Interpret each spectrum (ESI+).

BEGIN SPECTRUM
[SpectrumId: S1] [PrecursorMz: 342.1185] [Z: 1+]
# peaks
> (324.1090 100) C15H18NO7+ (H2O lost)
> (278.1028 69) C14H16NO5+ (CH2O2 + H2O lost)
> (325.1381 68)
> (306.0979 65) C15H16NO6+ (2 H2O lost)
> (325.0921 63) C15H17O8+ (NH3 lost)
> (342.1202 55) C15H20NO8+ precursor
> (307.1172 49)
> (307.0891 44)
> (85.0291 40) C4H5O2+
> (296.1139 40) C14H18NO6+ (CH2O2 lost)
END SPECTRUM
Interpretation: Ion formula C15H20NO8+; adduct and structure open. RT 114 s.

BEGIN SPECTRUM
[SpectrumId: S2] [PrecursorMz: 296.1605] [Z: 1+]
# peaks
> (296.1598 100) C14H22N3O4+ precursor
> (162.1027 22) C9H12N3+
> (103.0394 4) C4H7O3+
> (278.1021 3)
> (278.1437 2)
> (89.0603 2)
> (250.1067 2)
> (87.0445 2) C4H7O2+
> (232.0962 1)
> (278.1761 1)
END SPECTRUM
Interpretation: Ion formula C14H22N3O4+; adduct and structure open. This ion alone may not settle the call. RT 215 s.

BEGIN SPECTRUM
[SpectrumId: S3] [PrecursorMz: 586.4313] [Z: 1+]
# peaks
> (554.4057 100) C31H56NO7+ (CH4O lost)
> (536.3934 23)
> (95.0861 20) C7H11+
> (518.3815 19)
> (284.2215 19)
> (184.0732 18) C9H12O4+•
> (81.0706 18) C6H9+
> (84.0816 17) C5H10N+
> (586.4311 15) C32H60NO8+ precursor
> (506.3456 14)
END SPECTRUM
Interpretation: C32H60NO8+; most likely C32H59NO8 as [M+H]+. No structure assigned. RT 479 s.

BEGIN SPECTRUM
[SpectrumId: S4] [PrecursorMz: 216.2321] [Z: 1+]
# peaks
> (198.2217 100) C13H28N+ (H2O lost)
> (83.0862 14) C6H11+
> (97.1016 10) C7H13+
> (216.2319 8) C13H30NO+ precursor
> (122.1046 3)
> (111.1171 3)
> (124.1201 2)
> (150.1000 2)
> (140.1152 2)
> (81.0703 2)
END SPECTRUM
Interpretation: Ion formula C13H30NO+; adduct and structure open. RT 513 s.

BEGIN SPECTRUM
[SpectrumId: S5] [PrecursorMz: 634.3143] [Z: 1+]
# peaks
> (634.3142 100) C34H42F2N7OS+ precursor
> (616.3036 89) C34H40F2N7S+ (H2O lost)
> (97.0653 56) C6H9O+
> (598.2913 53) C34H39FN6OS+•
> (82.0658 53) C5H8N+
> (410.1733 52)
> (392.1622 44)
> (208.0887 44) C10H11FN3O+
> (80.0502 43)
> (192.1384 32) C12H18NO+
END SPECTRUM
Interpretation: Best formula C34H41F2N7OS as [M+H]+; not identified further. RT 573 s.

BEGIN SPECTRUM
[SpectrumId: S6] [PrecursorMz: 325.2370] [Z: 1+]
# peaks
> (135.1170 100) C10H15+
> (81.0705 87) C6H9+
> (93.0704 84) C7H9+
> (107.0858 83) C8H11+
> (121.1015 81) C9H13+
> (215.1798 75) C16H23+
> (95.0859 70) C7H11+
> (233.1902 67) C16H25O+ (C3H8O3 lost)
> (109.1015 64) C8H13+
> (145.1014 64)
END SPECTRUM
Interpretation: C19H33O4+; most likely C19H32O4 as [M+H]+. No structure assigned. RT 578 s.

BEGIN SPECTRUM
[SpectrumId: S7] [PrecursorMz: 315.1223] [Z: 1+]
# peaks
> (149.0597 100) C9H9O2+
> (105.0338 20) C7H5O+
> (297.1849 12)
> (133.1012 10)
> (81.0704 9) C6H9+
> (95.0859 8) C7H11+
> (269.1898 8)
> (131.0857 7) C10H11+
> (107.0858 7) C8H11+
> (213.1275 6) C15H17O+
END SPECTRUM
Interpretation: Ion formula C18H19O5+; adduct and structure open. May be an in-source fragment. RT 595 s.

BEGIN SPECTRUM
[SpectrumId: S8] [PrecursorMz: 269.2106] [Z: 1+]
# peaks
> (251.2005 100) C16H27O2+ (H2O lost)
> (95.0859 59) C7H11+
> (107.0857 55) C8H11+
> (109.1015 51) C8H13+
> (121.1013 46) C9H13+
> (223.1483 46)
> (81.0704 45) C6H9+
> (133.1014 40)
> (145.1013 39)
> (209.1331 36)
END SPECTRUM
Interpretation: Ion formula C16H29O3+; adduct and structure open. RT 602 s.

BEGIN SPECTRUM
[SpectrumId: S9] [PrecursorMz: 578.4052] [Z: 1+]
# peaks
> (578.4052 100) C33H56NO7+ precursor
> (518.3848 11) C31H52NO5+ (C2H4O2 lost)
> (500.3731 10)
> (95.0859 7) C7H11+
> (560.3954 7) C33H54NO6+ (H2O lost)
> (133.1011 7)
> (156.1022 7) C8H14NO2+
> (119.0857 6) C9H11+
> (107.0859 6) C8H11+
> (188.1644 6) C10H22NO2+
END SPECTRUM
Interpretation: Best ion formula, uncertain: C33H56NO7+. RT 624 s.

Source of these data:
Acquired on: Q Exactive
Preparation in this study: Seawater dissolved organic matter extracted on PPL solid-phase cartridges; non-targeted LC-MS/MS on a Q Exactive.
Run type: pooled QC
Title: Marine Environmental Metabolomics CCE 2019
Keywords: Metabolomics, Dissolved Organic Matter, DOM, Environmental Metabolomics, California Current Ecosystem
